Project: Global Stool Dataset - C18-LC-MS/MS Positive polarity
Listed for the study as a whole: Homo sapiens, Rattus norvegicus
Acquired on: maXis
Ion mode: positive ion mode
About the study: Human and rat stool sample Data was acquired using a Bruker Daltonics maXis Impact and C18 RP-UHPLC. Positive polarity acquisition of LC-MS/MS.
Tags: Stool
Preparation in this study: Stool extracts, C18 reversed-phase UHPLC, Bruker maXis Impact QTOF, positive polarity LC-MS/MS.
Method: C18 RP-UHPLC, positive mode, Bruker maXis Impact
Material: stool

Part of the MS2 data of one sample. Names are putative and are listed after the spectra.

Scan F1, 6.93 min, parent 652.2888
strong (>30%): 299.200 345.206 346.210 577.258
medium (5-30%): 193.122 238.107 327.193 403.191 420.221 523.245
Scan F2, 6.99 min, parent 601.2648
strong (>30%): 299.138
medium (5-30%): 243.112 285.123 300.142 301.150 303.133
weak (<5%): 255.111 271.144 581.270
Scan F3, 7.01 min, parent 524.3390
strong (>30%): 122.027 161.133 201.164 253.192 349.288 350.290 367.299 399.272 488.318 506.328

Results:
F1 (652.2888): Peaks explained: 345.206 C21H29O4+, 299.200 C20H27O2+. Ion C31H46N3O10S+, likely [M+H]+ of C31H45N3O10S; structure open.
Chance of each structure for C31H45N3O10S [M+H]+: 7% CCCCCc1cc(O)c2c(c1)OC(C)(C)C1CCC(C(=O)O)C(SCC(NC(=O)CCC(N)C(=O)O)C(=O)NCC(=O)O)C21 (in silico) | 5% CCCCCc1cc(O)c2c(c1)OC(C)(C)C1CC(SCC(NC(=O)CCC(N)C(=O)O)C(=O)NCC(=O)O)C(C(=O)O)CC21 (in silico) | 88% other
F2 (601.2648): Fragments: 303.133 C16H19N2O4+, 299.138 C17H19N2O3+, 285.123 C16H17N2O3+. Ion C33H37N4O7+, likely [M+H]+ of C33H36N4O7; structure open. Class: Tetrapyrroles and derivatives.
F3 (524.3390): Ion C29H50NO5S+, likely [M+H]+ of C29H49NO5S; structure open. Class: Steroids and steroid derivatives.
